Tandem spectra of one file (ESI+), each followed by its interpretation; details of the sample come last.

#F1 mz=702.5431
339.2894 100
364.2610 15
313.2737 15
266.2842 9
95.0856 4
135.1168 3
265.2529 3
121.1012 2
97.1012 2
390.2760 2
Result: Ion C39H77NO7P+, likely [M+H]+ of C39H76NO7P; structure open. Likely class: Glycerophospholipids. Confidence 0.98. Retention 57.1 min.

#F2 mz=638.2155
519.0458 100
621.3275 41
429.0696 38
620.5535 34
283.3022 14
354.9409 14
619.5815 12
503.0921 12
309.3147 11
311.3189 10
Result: Unassigned. Retention 57.3 min.

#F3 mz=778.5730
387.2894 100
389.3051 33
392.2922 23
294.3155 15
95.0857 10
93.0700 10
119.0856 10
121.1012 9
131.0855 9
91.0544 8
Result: Ion formula C45H81NO7P+; adduct and structure open. Confidence 1.00. Retention 57.7 min.

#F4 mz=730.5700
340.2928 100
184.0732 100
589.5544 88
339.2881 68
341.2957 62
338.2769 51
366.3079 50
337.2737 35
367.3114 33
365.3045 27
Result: Level 4: C41H81NO7P+. Retention 57.8 min.

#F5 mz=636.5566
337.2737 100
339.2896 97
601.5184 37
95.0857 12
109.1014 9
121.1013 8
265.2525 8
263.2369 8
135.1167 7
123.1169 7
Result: Head-group and chain ions give diacylglycerol: DG 18:1_18:2, C39H70O5, [M+NH4]+. Double-bond positions are not determined. Retention 58.2 min.

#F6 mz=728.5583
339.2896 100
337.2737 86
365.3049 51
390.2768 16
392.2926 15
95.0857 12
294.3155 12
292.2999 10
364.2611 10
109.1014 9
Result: Ion C41H79NO7P+, likely [M+H]+ of C41H78NO7P; structure open. Confidence 1.00. Retention 58.3 min.

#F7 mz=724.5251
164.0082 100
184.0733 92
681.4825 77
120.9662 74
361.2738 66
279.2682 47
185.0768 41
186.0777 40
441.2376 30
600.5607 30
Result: Ion formula C39H76NNaO7P+; adduct and structure open. Confidence 0.96. Retention 58.5 min.

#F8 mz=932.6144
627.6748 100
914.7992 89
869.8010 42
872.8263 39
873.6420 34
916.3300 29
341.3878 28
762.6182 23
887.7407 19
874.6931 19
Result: Not annotated. Retention 58.8 min.

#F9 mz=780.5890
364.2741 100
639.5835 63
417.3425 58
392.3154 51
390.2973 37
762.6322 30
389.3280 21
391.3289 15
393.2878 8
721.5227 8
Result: Ion formula C45H83NO7P+; adduct and structure open. Confidence 0.92. Retention 59.2 min.

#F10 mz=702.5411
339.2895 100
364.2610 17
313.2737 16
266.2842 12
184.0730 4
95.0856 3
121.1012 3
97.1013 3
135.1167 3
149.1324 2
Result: Ion C39H77NO7P+, likely [M+H]+ of C39H76NO7P; structure open. Confidence 0.98. Retention 59.2 min.

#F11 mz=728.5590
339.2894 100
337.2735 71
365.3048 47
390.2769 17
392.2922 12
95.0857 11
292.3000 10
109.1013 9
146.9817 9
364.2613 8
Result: Ion C41H79NO7P+, likely [M+H]+ of C41H78NO7P; structure open. Confidence 1.00. Retention 59.3 min.

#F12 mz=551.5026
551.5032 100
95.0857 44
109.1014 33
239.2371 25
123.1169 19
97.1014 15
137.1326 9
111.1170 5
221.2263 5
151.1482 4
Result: Ion formula C35H67O4+; adduct and structure open. Likely class: Glycerolipids. Confidence 1.00. Retention 59.6 min.

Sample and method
Source: Mus musculus
MS platform: LTQ Orbitrap Velos
This injection: time: 1 days; method: lipidomics LC-MS/MS positive mode, LTQ Orbitrap Velos; material: lung
Dataset: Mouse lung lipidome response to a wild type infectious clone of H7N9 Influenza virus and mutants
